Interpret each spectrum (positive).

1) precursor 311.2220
25–60 %: 81.070 [C6H9+],95.086 [C7H11+],107.086 [C8H11+],109.065 [C7H9O+],119.086 [C9H11+],123.081 [C8H11O+],125.096 [C8H13O+],127.075 [C7H11O2+],133.101 [C10H13+],163.112 [C11H15O+],221.154 [C14H21O2+ (C4H10O2 lost)],293.211 [C18H29O3+ (H2O lost)]
> 60 %: 99.081 [C6H11O+],275.201 [C18H27O2+ (2 H2O lost)]
-> Ion formula C18H31O4+; adduct and structure open. Observed at 3.6 min.

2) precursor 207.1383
5–25 %: 69.034 [C4H5O+],93.070 [C7H9+],105.070 [C8H9+],123.081 [C8H11O+ (C5H8O lost)],133.101 [C10H13+ (C3H6O2 lost)],147.081 [C10H11O+ (C3H8O lost)],147.118 [C11H15+ (C2H4O2 lost)],161.096 [C11H13O+ (C2H6O lost)],165.091 [C10H13O2+ (C3H6 lost)],189.127 [C13H17O+ (H2O lost)]
25–60 %: 107.086 [C8H11+],119.086 [C9H11+ (C4H8O2 lost)],207.138 [precursor]
> 60 %: 161.133 [C12H17+ (CH2O2 lost)]
-> Ion formula C13H19O2+; adduct and structure open. Observed at 2.7 min.

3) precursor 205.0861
≤ 5 %: 131.085,145.102,146.068,149.059,159.117,188.079
5–25 %: 159.080 [C11H11O+ (CH2O2 lost)],205.086 [precursor]
25–60 %: 187.075 [C12H11O2+ (H2O lost)]
> 60 %: 145.065 [C10H9O+ (C2H4O2 lost)]
-> Ion formula C12H13O3+; adduct and structure open. Observed at 3.1 min.

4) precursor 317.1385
≤ 5 %: 94.075
5–25 %: 148.054,159.081 [C11H11O+],161.060 [C10H9O2+],179.071 [C10H11O3+],239.108 [C16H15O2+ (C2H6O3 lost)],282.121,302.844
25–60 %: 145.065 [C10H9O+],187.075 [C12H11O2+],263.107 [C18H15O2+ (3 H2O lost)]
> 60 %: 107.049 [C7H7O+],133.065 [C9H9O+],281.117 [C18H17O3+ (2 H2O lost)]
-> Ion formula C18H21O5+; adduct and structure open. Observed at 3.2 min.

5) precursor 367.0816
≤ 5 %: 248.047,289.050,306.053,308.066,350.073
5–25 %: 263.070 [C17H11O3+],291.065 [C18H11O4+ (C2H4O3 lost)],321.075 [C19H13O5+ (CH2O2 lost)],336.058,349.198,353.066 [C19H13O7+ (CH2 lost)]
25–60 %: 349.071 [C20H13O6+ (H2O lost)]
> 60 %: 335.055 [C19H11O6+ (CH4O lost)],367.082 [precursor]
-> Ion formula C20H15O7+; adduct and structure open. Observed at 3.3 min.

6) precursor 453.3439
5–25 %: 84.081 [C5H10N+],97.989,133.167,226.191 [C12H24N3O+],280.172,336.227,413.327
25–60 %: 100.112 [C6H14N+],209.165 [C12H21N2O+],210.150 [C12H20NO2+],435.332 [C24H43N4O3+ (H2O lost)]
> 60 %: 453.344 [precursor]
-> Ion formula C24H45N4O4+; adduct and structure open. Likely class: Lactams. Observed at 3.1 min.

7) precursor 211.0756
≤ 5 %: 107.086,108.089,121.101,153.070 [C12H9+ (C2H2O2 lost)],155.085 [C12H11+ (C2O2 lost)],164.152,165.091,184.084,193.065 [C14H9O+ (H2O lost)],197.060 [C13H9O2+ (CH2 lost)]
5–25 %: 119.086,165.070 [C13H9+ (CH2O2 lost)]
25–60 %: 183.081 [C13H11O+ (CO lost)]
> 60 %: 211.076 [precursor]
-> Ion formula C14H11O2+; adduct and structure open. Observed at 3.0 min.

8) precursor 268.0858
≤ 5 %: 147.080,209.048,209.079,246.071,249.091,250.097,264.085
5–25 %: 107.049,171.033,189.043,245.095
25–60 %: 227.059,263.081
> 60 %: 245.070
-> No annotation. Observed at 3.2 min.

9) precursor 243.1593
≤ 5 %: 81.934,102.091,105.052,105.070,123.118,161.133
5–25 %: 107.049 [C7H7O+],123.044 [C7H7O2+],134.068
> 60 %: 133.065 [C9H9O+],149.060
-> Ion formula C13H23O4+; adduct and structure open. This ion alone may not settle the call. Observed at 2.7 min.

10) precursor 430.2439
≤ 5 %: 99.044 [C5H7O2+],123.042,176.092 [C7H14NO4+],242.139
5–25 %: 81.070 [C6H9+],84.081 [C5H10N+],102.091 [C5H12NO+],115.039 [C5H7O3+],123.117 [C9H15+],217.127,430.244 [precursor]
25–60 %: 159.065 [C7H11O4+]
> 60 %: 216.123 [C10H18NO4+]
-> Ion formula C21H36NO8+; adduct and structure open. Likely class: Carboxylic acids and derivatives. Observed at 3.1 min.

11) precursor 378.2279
≤ 5 %: 55.978,66.968,67.055 [C5H7+],118.064 [C8H8N+],248.164 [C15H22NO2+],254.872,328.272,360.179
5–25 %: 85.065 [C5H9O+],230.154 [C15H20NO+],332.222 [C20H30NO3+ (CH2O2 lost)]
> 60 %: 378.228 [precursor]
-> Ion formula C21H32NO5+; adduct and structure open. Observed at 3.4 min.

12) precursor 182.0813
≤ 5 %: 81.070,107.085 [C8H11+ (CHNO3 lost)],113.964,121.065,122.104,123.026,135.117,137.079
5–25 %: 93.070 [C7H9+ (C2H3NO3 lost)],121.101,140.069,176.981
> 60 %: 136.076 [C8H10NO+ (CH2O2 lost)],164.071 [C9H10NO2+ (H2O lost)]
-> Likely formula C9H11NO3 ([M+H]+, ion C9H12NO3+). Observed at 2.8 min.

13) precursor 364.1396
5–25 %: 137.046,169.981,223.075 [C15H11O2+],225.091 [C15H13O2+],237.091 [C16H13O2+],249.091 [C17H13O2+],265.086 [C17H13O3+ (CH9NO4 lost)],284.099,285.113 [C17H17O4+ (CH5NO3 lost)],301.108 [C17H17O5+ (CH5NO2 lost)],311.091 [C18H15O5+ (2 H2O + NH3 lost)]
25–60 %: 267.101 [C17H15O3+ (CH7NO4 lost)],329.103
> 60 %: 283.097 [C17H15O4+ (CH7NO3 lost)]
-> Likely formula C18H18O7 ([M+NH4]+, ion C18H22NO7+). Observed at 3.0 min.
Chance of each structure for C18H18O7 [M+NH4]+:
Inumakilactone B, C=CC1OC(=O)C=C2C3(C)C4OC4C(O)C4(C)C(=O)OC(C43)C3OC213: 0.13
Icacenone, O=C1CC2C(CC3OC(=O)C4C3C23COC4(O)C(O)C3)c2occc21: 0.04
O=C(O)CCCC1=C(CCCC(=O)O)C(=O)c2c(O)cccc2C1=O: 0.03
none of these: 0.80

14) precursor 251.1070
≤ 5 %: 191.071,205.100,223.076 [C15H11O2+ (C2H4 lost)],233.153
5–25 %: 99.044 [C5H7O2+],157.065 [C11H9O+ (C6H6O lost)],158.073,193.083,195.081 [C14H11O+ (C3H4O lost)],233.096 [C17H13O+ (H2O lost)],233.116,236.083 [C16H12O2+•]
25–60 %: 251.105 [precursor]
> 60 %: 107.049 [C7H7O+]
-> Ion formula C17H15O2+; adduct and structure open. Observed at 3.1 min.

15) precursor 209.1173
5–25 %: 81.070 [C6H9+],83.050 [C5H7O+],95.086 [C7H11+],107.086 [C8H11+],125.060 [C7H9O2+ (C5H8O lost)],145.101 [C11H13+ (CH2O2 + H2O lost)],149.060 [C9H9O2+ (C3H8O lost)],149.096 [C10H13O+ (C2H4O2 lost)],181.123 [C11H17O2+ (CO lost)]
25–60 %: 93.070 [C7H9+],111.044 [C6H7O2+ (C6H10O lost)],163.112 [C11H15O+ (CH2O2 lost)],191.106 [C12H15O2+ (H2O lost)]
> 60 %: 209.117 [precursor]
-> Ion formula C12H17O3+; adduct and structure open. Observed at 3.5 min.

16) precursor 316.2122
≤ 5 %: 131.090
5–25 %: 101.060 [C5H9O2+],316.213 [precursor]
25–60 %: 84.081 [C5H10N+],112.076 [C6H10NO+]
> 60 %: 130.086 [C6H12NO2+]
-> Likely formula C16H29NO5 ([M+H]+, ion C16H30NO5+). Observed at 2.8 min.

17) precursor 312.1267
≤ 5 %: 108.894
5–25 %: 84.081 [C5H10N+],100.076 [C5H10NO+],113.080,123.044 [C7H7O2+],219.062,253.085,266.121 [C14H20NO2S+ (CH2O2 lost)],294.116 [C15H20NO3S+ (H2O lost)],312.125 [precursor]
> 60 %: 112.076 [C6H10NO+],167.053 [C9H11OS+]
-> Ion formula C15H22NO4S+; adduct and structure open. Observed at 3.0 min.

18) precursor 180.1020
≤ 5 %: 56.965,121.101,140.068,158.031,167.036
5–25 %: 59.050 [C3H7O+],83.049 [C5H7O+ (C5H7NO lost)],94.065 [C6H8N+ (C4H6O2 lost)],120.081 [C8H10N+ (C2H4O2 lost)],150.091 [C9H12NO+ (CH2O lost)]
25–60 %: 55.055 [C4H7+],101.060 [C5H9O2+ (C5H5N lost)]
> 60 %: 80.050 [C5H6N+],180.102 [precursor]
-> Ion formula C10H14NO2+; adduct and structure open. Observed at 3.6 min.
Chance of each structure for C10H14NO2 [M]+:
carboxybutylpyridinium, O=C(O)CCCC[n+]1ccccc1: 0.15
none of these: 0.85

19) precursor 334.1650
≤ 5 %: 134.068,179.071,225.091,239.105,271.098
5–25 %: 145.065 [C10H9O+],161.060 [C10H9O2+],187.075 [C12H11O2+],205.086 [C12H13O3+],263.107 [C18H15O2+ (H9NO3 lost)],282.121
25–60 %: 107.049 [C7H7O+],133.065 [C9H9O+]
> 60 %: 281.117 [C18H17O3+ (2 H2O + NH3 lost)]
-> Likely formula C18H20O5 ([M+NH4]+, ion C18H24NO5+). Observed at 3.2 min.

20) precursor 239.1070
5–25 %: 95.086,97.065 [C6H9O+],119.086 [C9H11+],131.049 [C9H7O+],133.101,183.080 [C13H11O+ (C3H4O lost)],185.037,194.041,221.097 [C16H13O+ (H2O lost)],221.154
25–60 %: 145.064 [C10H9O+ (C6H6O lost)]
> 60 %: 107.049 [C7H7O+],211.076 [C14H11O2+ (C2H4 lost)],239.107 [precursor]
-> Ion formula C16H15O2+; adduct and structure open. Observed at 3.4 min.

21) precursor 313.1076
5–25 %: 147.045 [C9H7O2+],157.066 [C11H9O+],159.081 [C11H11O+],167.053,249.091 [C17H13O2+ (CH2O2 + H2O lost)],277.086 [C18H13O3+ (2 H2O lost)],295.097 [C18H15O4+ (H2O lost)],313.108 [precursor]
25–60 %: 120.081,145.065 [C10H9O+],203.070 [C12H11O3+],267.102 [C17H15O3+ (CH2O2 lost)]
> 60 %: 107.049 [C7H7O+],123.044 [C7H7O2+]
-> Level 4: C18H17O5+. Observed at 2.9 min.

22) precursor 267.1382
≤ 5 %: 69.070 [C5H9+]
5–25 %: 121.065 [C8H9O+],147.080 [C10H11O+],159.080 [C11H11O+],193.083,209.078
25–60 %: 133.065 [C9H9O+]
> 60 %: 107.049 [C7H7O+]
-> Ion formula C18H19O2+; adduct and structure open. Observed at 3.7 min.

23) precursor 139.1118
5–25 %: 55.055 [C4H7+ (C5H8O lost)],56.965,67.055 [C5H7+ (C4H8O lost)],79.054 [C6H7+ (C3H8O lost)],83.049 [C5H7O+ (C4H8 lost)],97.065 [C6H9O+ (C3H6 lost)],97.101 [C7H13+ (C2H2O lost)]
25–60 %: 69.070 [C5H9+ (C4H6O lost)],74.097,81.070 [C6H9+ (C3H6O lost)],93.070 [C7H9+ (C2H6O lost)],95.086 [C7H11+ (C2H4O lost)],121.101 [C9H13+ (H2O lost)]
> 60 %: 139.112 [precursor]
-> Ion formula C9H15O+; adduct and structure open. Observed at 3.7 min.
Chance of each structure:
Trans,cis-2,6-Nonadienal, CCC=CCCC=CC=O as [M+H]+: 0.10
4-Hydroxynonenal, CCCCCC(O)C=CC=O as [M+H-H2O]+: 0.05
2-prop-2-enylcyclohexan-1-one, C=CCC1CCCCC1=O as [M+H]+: 0.03
none of these: 0.82

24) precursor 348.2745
≤ 5 %: 81.070 [C6H9+],89.060,138.091 [C8H12NO+],246.174,295.096
5–25 %: 60.045 [C2H6NO+],94.065 [C6H8N+],276.231,294.243 [C18H32NO2+ (3 H2O lost)],312.252,330.265 [C18H36NO4+ (H2O lost)]
> 60 %: 348.275 [precursor]
-> Likely formula C18H37NO5 ([M+H]+, ion C18H38NO5+). Observed at 3.2 min.

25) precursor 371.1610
≤ 5 %: 163.076 [C10H11O2+],342.134 [C19H20NO5+ (CH3N lost)]
5–25 %: 149.060 [C9H9O2+],158.060 [C10H8NO+],159.068 [C10H9NO+•],175.060,175.076 [C11H11O2+],318.114 [C20H16NO3+ (2 H2O + NH3 lost)],336.123 [C20H18NO4+ (H2O + NH3 lost)],355.138,371.162 [precursor]
25–60 %: 146.060 [C9H8NO+],354.134 [C20H20NO5+ (NH3 lost)]
> 60 %: 174.055 [C10H8NO2+]
-> Ion formula C20H23N2O5+; adduct and structure open. Observed at 2.8 min.

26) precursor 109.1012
≤ 5 %: 69.070,72.937,77.999,105.003,107.086
5–25 %: 55.055 [C4H7+ (C4H6 lost)],67.935,79.054 [C6H7+ (C2H6 lost)],86.007,96.009
25–60 %: 81.070 [C6H9+ (C2H4 lost)]
> 60 %: 67.055 [C5H7+ (C3H6 lost)],87.004,109.101 [precursor]
-> Ion formula C8H13+; adduct and structure open. Observed at 3.4 min.

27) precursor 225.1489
5–25 %: 83.086 [C6H11+],107.086 [C8H11+],109.101 [C8H13+],119.085 [C9H11+],121.101 [C9H13+],123.080 [C8H11O+],135.117 [C10H15+ (C3H6O3 lost)],137.133 [C10H17+ (C3H4O3 lost)],161.133 [C12H17+ (CH2O2 + H2O lost)],179.070,225.147 [precursor]
25–60 %: 95.086 [C7H11+],151.148 [C11H19+ (C2H2O3 lost)]
> 60 %: 179.143 [C12H19O+ (CH2O2 lost)]
-> Likely formula C13H20O3 ([M+H]+, ion C13H21O3+). Observed at 2.7 min.

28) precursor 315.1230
≤ 5 %: 105.070 [C8H9+],121.065,134.068,161.060,261.091
5–25 %: 107.049 [C7H7O+],123.044 [C7H7O2+],145.065 [C10H9O+],149.060 [C9H9O2+],165.055 [C9H9O3+],279.102 [C18H15O3+ (2 H2O lost)],297.112 [C18H17O4+ (H2O lost)],315.123 [precursor]
> 60 %: 133.065 [C9H9O+]
-> Ion formula C18H19O5+; adduct and structure open. Likely class: Furanoid lignans. Observed at 3.5 min.

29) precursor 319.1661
5–25 %: 166.113,167.090,185.113,193.884,213.987,232.973,291.170 [C16H23N2O3+ (CO lost)],301.154
25–60 %: 194.081 [C10H12NO3+],273.160 [C16H21N2O2+ (CH2O2 lost)]
> 60 %: 148.076 [C9H10NO+],166.087 [C9H12NO2+]
-> Likely formula C17H22N2O4 ([M+H]+, ion C17H23N2O4+). Observed at 3.5 min.

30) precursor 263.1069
≤ 5 %: 119.049 [C8H7O+],131.049 [C9H7O+],181.065 [C13H9O+ (C5H6O lost)],202.078,207.080 [C15H11O+ (C3H4O lost)],209.060 [C14H9O2+ (C4H6 lost)]
5–25 %: 169.065 [C12H9O+ (C6H6O lost)],217.102 [C17H13+ (CH2O2 lost)],220.089 [C16H12O+•],233.096 [C17H13O+ (CH2O lost)],235.112 [C17H15O+ (CO lost)]
25–60 %: 245.097 [C18H13O+ (H2O lost)],248.083 [C17H12O2+•]
> 60 %: 263.106 [precursor]
-> Ion formula C18H15O2+; adduct and structure open. Observed at 3.1 min.

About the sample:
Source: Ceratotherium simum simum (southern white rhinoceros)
Instrument: Q Exactive
Preparation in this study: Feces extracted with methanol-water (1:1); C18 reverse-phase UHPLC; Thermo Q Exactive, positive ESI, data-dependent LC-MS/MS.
Health: healthy
Latitude and longitude as deposited: 32.88 N, 117.23 W
Setting: zoo
Sex: female
Material: feces
Method: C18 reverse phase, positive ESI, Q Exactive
Extract: methanol-water (1:1)
Dataset: SD Zoo - Rhino fecal samples 2019
Tags: Rhino, fecal
